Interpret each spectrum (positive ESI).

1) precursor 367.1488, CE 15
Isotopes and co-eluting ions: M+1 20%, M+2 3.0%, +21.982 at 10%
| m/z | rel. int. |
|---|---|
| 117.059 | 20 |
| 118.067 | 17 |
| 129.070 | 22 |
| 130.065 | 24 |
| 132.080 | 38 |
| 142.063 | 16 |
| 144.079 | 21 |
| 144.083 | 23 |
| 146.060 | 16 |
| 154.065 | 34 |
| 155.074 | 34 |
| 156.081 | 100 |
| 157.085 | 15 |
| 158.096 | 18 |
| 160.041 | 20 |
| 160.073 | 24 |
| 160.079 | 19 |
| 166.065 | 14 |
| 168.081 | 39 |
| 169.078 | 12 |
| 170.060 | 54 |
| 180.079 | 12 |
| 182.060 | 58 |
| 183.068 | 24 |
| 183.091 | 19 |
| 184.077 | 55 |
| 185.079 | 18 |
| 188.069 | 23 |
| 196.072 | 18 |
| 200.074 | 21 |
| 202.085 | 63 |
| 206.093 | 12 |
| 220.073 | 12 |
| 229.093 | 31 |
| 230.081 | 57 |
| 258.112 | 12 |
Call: The ion is C17H23N2O7+. Observed at 1.2 min.
Fragment ions: m/z 129.070 C10H9+ | m/z 130.065 C9H8N+ | m/z 132.080 C9H10N+ | m/z 146.060 C9H8NO+ | m/z 154.065 C11H8N+ | m/z 156.081 C11H10N+ | m/z 158.096 C11H12N+ | m/z 160.041 C9H6NO2+ | m/z 166.065 C12H8N+ | m/z 168.081 C12H10N+ | m/z 170.060 C11H8NO+ | m/z 182.060 C12H8NO+ | m/z 183.091 C12H11N2+ | m/z 184.077 C12H10NO+ | m/z 188.069 C11H10NO2+ | m/z 202.085 C12H12NO2+ | m/z 230.081 C13H12NO3+ | m/z 258.112 C15H16NO3+

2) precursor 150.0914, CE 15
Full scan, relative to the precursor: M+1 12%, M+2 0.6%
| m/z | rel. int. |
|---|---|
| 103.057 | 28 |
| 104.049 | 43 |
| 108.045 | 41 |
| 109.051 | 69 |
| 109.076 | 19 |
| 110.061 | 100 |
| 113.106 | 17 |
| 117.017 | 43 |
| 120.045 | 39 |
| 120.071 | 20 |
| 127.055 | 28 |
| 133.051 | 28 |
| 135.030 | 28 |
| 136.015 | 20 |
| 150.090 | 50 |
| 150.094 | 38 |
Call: The ion is C9H12NO+. Observed at 1.8 min.
Candidates for C9H11NO [M+H]+, with the chance of each: 10% 4-(prop-2-enylamino)phenol, C=CCNc1ccc(O)cc1 | 6% 4-(propan-2-ylideneamino)phenol, CC(C)=Nc1ccc(O)cc1 | 84% not listed
Fragment ions: m/z 104.049 C7H6N+ loss of C2H6O | m/z 108.045 C6H6NO+ loss of C3H6 | m/z 110.061 C6H8NO+ loss of C3H4 | m/z 120.045 C7H6NO+ loss of C2H6 | m/z 150.090 precursor

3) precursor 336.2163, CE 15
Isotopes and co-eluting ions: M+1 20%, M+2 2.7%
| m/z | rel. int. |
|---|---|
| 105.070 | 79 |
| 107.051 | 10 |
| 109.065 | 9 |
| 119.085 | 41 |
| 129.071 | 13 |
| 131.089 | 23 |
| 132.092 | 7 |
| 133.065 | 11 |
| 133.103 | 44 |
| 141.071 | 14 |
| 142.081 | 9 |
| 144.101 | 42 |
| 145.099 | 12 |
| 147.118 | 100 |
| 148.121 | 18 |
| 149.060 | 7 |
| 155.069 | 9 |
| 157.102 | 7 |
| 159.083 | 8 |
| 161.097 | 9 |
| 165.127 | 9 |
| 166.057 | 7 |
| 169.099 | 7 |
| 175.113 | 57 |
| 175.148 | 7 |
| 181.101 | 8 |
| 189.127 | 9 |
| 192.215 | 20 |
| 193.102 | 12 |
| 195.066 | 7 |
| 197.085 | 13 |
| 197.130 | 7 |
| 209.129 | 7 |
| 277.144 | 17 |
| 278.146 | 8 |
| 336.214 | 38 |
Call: The ion is C19H30NO4+. Observed at 6.6 min.
Fragment ions: m/z 105.070 C8H9+ | m/z 109.065 C7H9O+ | m/z 119.085 C9H11+ | m/z 129.071 C10H9+ | m/z 133.065 C9H9O+ | m/z 133.103 C10H13+ | m/z 141.071 C11H9+ | m/z 147.118 C11H15+ | m/z 149.060 C9H9O2+ | m/z 157.102 C12H13+ | m/z 161.097 C11H13O+ | m/z 165.127 C11H17O+ | m/z 175.113 C12H15O+ | m/z 175.148 C13H19+ | m/z 181.101 C14H13+ | m/z 189.127 C13H17O+ | m/z 195.066 C10H11O4+ | m/z 277.144 C16H21O4+ loss of C3H9N | m/z 336.214 precursor

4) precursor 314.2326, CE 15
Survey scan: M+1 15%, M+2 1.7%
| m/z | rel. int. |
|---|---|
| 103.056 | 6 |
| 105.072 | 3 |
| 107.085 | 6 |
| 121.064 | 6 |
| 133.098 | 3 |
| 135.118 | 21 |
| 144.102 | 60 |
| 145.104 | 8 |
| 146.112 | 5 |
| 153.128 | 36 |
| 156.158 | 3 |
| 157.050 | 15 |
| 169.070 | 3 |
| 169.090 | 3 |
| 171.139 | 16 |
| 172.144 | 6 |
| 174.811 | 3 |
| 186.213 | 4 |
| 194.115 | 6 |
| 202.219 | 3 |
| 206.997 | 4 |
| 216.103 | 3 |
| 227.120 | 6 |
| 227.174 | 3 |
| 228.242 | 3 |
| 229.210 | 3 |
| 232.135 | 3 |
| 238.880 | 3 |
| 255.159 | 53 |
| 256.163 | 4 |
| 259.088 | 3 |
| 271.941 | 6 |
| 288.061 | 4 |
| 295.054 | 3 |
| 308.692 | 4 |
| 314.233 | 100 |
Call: The ion is C17H32NO4+. Class: Fatty Acyls. Observed at 6.8 min.
Fragment ions: m/z 107.085 C8H11+ | m/z 121.064 C8H9O+ | m/z 135.118 C10H15+ | m/z 144.102 C7H14NO2+ | m/z 153.128 C10H17O+ | m/z 157.050 C7H9O4+ | m/z 171.139 C10H19O2+ | m/z 255.159 C14H23O4+ loss of C3H9N | m/z 314.233 precursor

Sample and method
MS platform: Waters SYNAPT G2-S
